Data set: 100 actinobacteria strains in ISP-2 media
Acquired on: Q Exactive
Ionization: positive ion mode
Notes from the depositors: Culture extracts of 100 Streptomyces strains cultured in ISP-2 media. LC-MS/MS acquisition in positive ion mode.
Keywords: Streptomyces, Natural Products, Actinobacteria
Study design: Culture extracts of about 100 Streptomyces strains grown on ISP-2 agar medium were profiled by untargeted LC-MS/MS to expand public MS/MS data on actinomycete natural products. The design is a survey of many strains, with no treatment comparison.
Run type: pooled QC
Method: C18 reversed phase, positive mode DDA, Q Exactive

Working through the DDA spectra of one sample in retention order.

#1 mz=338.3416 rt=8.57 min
33-100%: 303.3043 [C22H39+ loss of H2O + NH3]; 321.3149 [C22H41O+ loss of NH3]; 338.3418 [precursor]. 8-33%: 107.0855 [C8H11+]; 109.1013 [C8H13+]; 111.0805 [C7H11O+]; 111.1169 [C8H15+]; 114.0913 [C6H12NO+]; 121.1012 [C9H13+]; 123.0417; 123.1165 [C9H15+]; 125.0963 [C8H13O+]; 125.1324 [C9H17+]; 128.1071 [C7H14NO+]; 135.1168 [C10H15+]; 149.1326 [C11H17+]; 163.1479 [C12H19+]; 191.1795; 209.0785; 296.2943; 298.3106; 304.3078; 322.3188. 0-8%: 100.0756 [C5H10NO+]; 139.1117 [C9H15O+]; 170.1540 [C10H20NO+]; 177.1637 [C13H21+]; 256.2632.
-> Tentative: FA 22:1 amide (C22H43NO, [M+H]+). (fatty acid amide)

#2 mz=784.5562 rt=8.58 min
33-100%: 185.1173 [C10H17O3+]; 265.1798 [C16H25O3+]; 461.3268 [C28H45O5+]; 671.4519 [C40H63O8+]. 8-33%: 107.0855 [C8H11+]; 123.0805 [C8H11O+]; 125.0962 [C8H13O+]; 149.0963 [C10H13O+]; 153.0911 [C9H13O2+]; 167.1066 [C10H15O2+]; 207.1375 [C13H19O2+]; 237.1485 [C14H21O3+]; 247.1697 [C16H23O2+]; 319.2260 [C20H31O3+]; 331.2277 [C21H31O3+]; 335.2223 [C20H31O4+]; 349.2378 [C21H33O4+]; 389.2689 [C24H37O4+]; 407.2794 [C24H39O5+]; 429.2999 [C27H41O4+]; 447.3096 [C27H43O5+]; 463.3050 [C27H43O6+]; 529.3512; 635.4292; 653.4404 [C40H61O7+]; 654.4463; 672.4548; 689.4633 [C40H65O9+ loss of C3H13NO2].
-> C43H78NO11+; most likely C43H74O11 as [M+NH4]+. No structure assigned. (p = 0.92)

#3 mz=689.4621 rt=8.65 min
33-100%: 107.0856 [C8H11+]; 125.0961 [C8H13O+]; 153.0910 [C9H13O2+]; 167.1068 [C10H15O2+]; 185.1172 [C10H17O3+]; 265.1800 [C16H25O3+]; 549.4874. 8-33%: 109.1012 [C8H13+]; 123.0805 [C8H11O+]; 135.0802 [C9H11O+]; 149.0963 [C10H13O+]; 237.1483 [C14H21O3+]; 247.1693 [C16H23O2+]; 671.4504 [C40H63O8+ loss of H2O]. 0-8%: 119.0854 [C9H11+]; 121.1012 [C9H13+]; 123.1167 [C9H15+]; 135.1169 [C10H15+]; 137.0961 [C9H13O+]; 139.1116 [C9H15O+]; 141.0909 [C8H13O2+]; 177.0909 [C11H13O2+]; 186.1207; 207.1376 [C13H19O2+]; 237.2213 [C16H29O+]; 331.2268 [C21H31O3+]; 429.2997 [C27H41O4+]; 653.4403 [C40H61O7+ loss of 2 H2O].
-> Tentative composition C40H65O9+. (p = 0.87)

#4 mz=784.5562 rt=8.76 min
33-100%: 185.1172 [C10H17O3+]; 265.1798 [C16H25O3+]; 461.3263 [C28H45O5+]; 653.4415 [C40H61O7+]; 671.4518 [C40H63O8+]. 8-33%: 107.0855 [C8H11+]; 125.0961 [C8H13O+]; 149.0962 [C10H13O+]; 153.0910 [C9H13O2+]; 167.1067 [C10H15O2+]; 207.1380 [C13H19O2+]; 229.1435 [C12H21O4+]; 237.1485 [C14H21O3+]; 247.1693 [C16H23O2+]; 319.2267 [C20H31O3+]; 331.2267 [C21H31O3+]; 335.2216 [C20H31O4+]; 349.2374 [C21H33O4+]; 389.2686 [C24H37O4+]; 407.2789 [C24H39O5+]; 429.3000 [C27H41O4+]; 443.3159; 447.3106 [C27H43O5+]; 529.3521; 635.4308; 654.4447; 672.4553; 689.4628 [C40H65O9+ loss of C3H13NO2].
-> C43H78NO11+; most likely C43H74O11 as [M+NH4]+. No structure assigned. (p = 0.92)

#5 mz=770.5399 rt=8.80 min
33-100%: 125.0962 [C8H13O+]; 185.1173 [C10H17O3+]; 227.2008 [C14H27O2+]; 475.3430 [C29H47O5+]; 667.4583 [C41H63O7+]; 685.4691 [C41H65O8+ loss of CH11NO3]. 8-33%: 107.0856 [C8H11+]; 121.1012 [C9H13+]; 123.0805 [C8H11O+]; 139.1116 [C9H15O+]; 149.0959 [C10H13O+]; 153.0910 [C9H13O2+]; 167.1068 [C10H15O2+]; 181.1223 [C11H17O2+]; 207.1376 [C13H19O2+]; 237.1482 [C14H21O3+]; 247.1696 [C16H23O2+]; 265.1805 [C16H25O3+]; 279.1955 [C17H27O3+]; 331.2275 [C21H31O3+]; 345.2428 [C22H33O3+]; 349.2379 [C21H33O4+]; 443.3151; 461.3265 [C28H45O5+]; 657.4352 [C39H61O8+]; 668.4589; 686.4707; 703.4788 [C41H67O9+ loss of CH9NO2].
-> C42H76NO11+; most likely C42H72O11 as [M+NH4]+. No structure assigned. (p = 0.92)

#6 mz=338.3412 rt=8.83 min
33-100%: 303.3047 [C22H39+ loss of H2O + NH3]; 321.3152 [C22H41O+ loss of NH3]; 338.3417 [precursor]. 8-33%: 100.0756; 107.0855; 109.1012 [C8H13+]; 111.0804; 111.1171 [C8H15+]; 114.0913 [C6H12NO+]; 121.1010 [C9H13+]; 123.1169 [C9H15+]; 125.0963; 125.1325 [C9H17+]; 128.1070 [C7H14NO+]; 135.1168 [C10H15+]; 139.1116 [C9H15O+]; 149.1325 [C11H17+]; 163.1482 [C12H19+]; 170.1541 [C10H20NO+]; 177.1636 [C13H21+]; 298.3101. 0-8%: 137.1325 [C10H17+]; 181.1585 [C12H21O+]; 184.1693 [C11H22NO+]; 191.1795; 240.2323 [C15H30NO+ loss of C7H14]; 247.2420; 322.3192.
-> Level 3: C22H43NO | [M+H]+ | FA 22:1 amide or isomer. Class: fatty acid amide.

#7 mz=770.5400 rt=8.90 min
33-100%: 125.0960 [C8H13O+]; 185.1172 [C10H17O3+]; 265.1797 [C16H25O3+]; 461.3265 [C28H45O5+]; 639.4260 [C39H59O7+]; 657.4364 [C39H61O8+]; 671.4514 [C40H63O8+ loss of C2H13NO3]. 8-33%: 107.0855 [C8H11+]; 149.0962 [C10H13O+]; 153.0912 [C9H13O2+]; 167.1068 [C10H15O2+]; 207.1378 [C13H19O2+]; 247.1696 [C16H23O2+]; 263.1647 [C16H23O3+]; 319.2268 [C20H31O3+]; 321.2060 [C19H29O4+]; 331.2267 [C21H31O3+]; 349.2381 [C21H33O4+]; 407.2783 [C24H39O5+]; 429.3007; 443.3155; 447.3094 [C27H43O5+]; 449.2896 [C26H41O6+]; 497.3258; 621.4146; 653.4417 [C40H61O7+]; 658.4396; 675.4464 [C39H63O9+ loss of C3H13NO2].
-> C42H76NO11+; most likely C42H72O11 as [M+NH4]+. No structure assigned. (p = 0.93)

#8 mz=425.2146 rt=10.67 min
33-100%: 123.0416 [C5H8NaO2+]; 137.0573 [C6H10NaO2+]; 237.1092 [C11H18NaO4+]; 295.1510 [C14H24NaO5+]; 425.2142 [precursor]. 8-33%: 121.0623 [C6H10NaO+]; 163.0728 [C8H12NaO2+]; 165.0523 [C7H10NaO3+]; 177.0881 [C9H14NaO2+]; 179.0676 [C8H12NaO3+]; 179.1040 [C9H16NaO2+]; 181.0835 [C8H14NaO3+]; 193.0833 [C9H14NaO3+]; 195.0990 [C9H16NaO3+]; 197.0781 [C8H14NaO4+]; 209.0785 [C9H14NaO4+]; 223.0940 [C10H16NaO4+]; 235.1300 [C12H20NaO3+]; 239.0881 [C10H16NaO5+]; 253.1049 [C11H18NaO5+]; 255.1208 [C11H20NaO5+]; 293.1355 [C14H22NaO5+]. 0-8%: 124.0449; 151.0732 [C7H12NaO2+]; 183.0628 [C7H12NaO4+]; 251.1254 [C12H20NaO4+]; 265.1048 [C12H18NaO5+]; 365.1931 [C18H30NaO6+ loss of C2H4O2].
-> C20H34NaO8+; most likely C20H34O8 as [M+Na]+. No structure assigned. (p = 0.90)

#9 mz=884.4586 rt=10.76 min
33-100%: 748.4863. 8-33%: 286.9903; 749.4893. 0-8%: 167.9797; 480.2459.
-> Not annotated.

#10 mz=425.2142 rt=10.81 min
33-100%: 123.0416 [C5H8NaO2+]; 137.0572 [C6H10NaO2+]; 181.0834 [C8H14NaO3+]; 237.1096 [C11H18NaO4+]; 295.1515 [C14H24NaO5+]; 425.2140 [precursor]. 8-33%: 121.0622 [C6H10NaO+]; 163.0730 [C8H12NaO2+]; 165.0518 [C7H10NaO3+]; 169.0259; 177.0884 [C9H14NaO2+]; 179.0678 [C8H12NaO3+]; 179.1045 [C9H16NaO2+]; 193.0832 [C9H14NaO3+]; 195.0991 [C9H16NaO3+]; 209.0782 [C9H14NaO4+]; 223.0939 [C10H16NaO4+]; 235.1307 [C12H20NaO3+]; 251.0884 [C11H16NaO5+]; 253.1043 [C11H18NaO5+]; 255.1196 [C11H20NaO5+]; 267.1205 [C12H20NaO5+]; 293.1354 [C14H22NaO5+]; 307.1506 [C15H24NaO5+]; 311.1464 [C14H24NaO6+]; 343.1313; 351.1776 [C17H28NaO6+ loss of C3H6O2]; 365.1933 [C18H30NaO6+ loss of C2H4O2].
-> C20H34NaO8+; most likely C20H34O8 as [M+Na]+. No structure assigned. (p = 0.91)
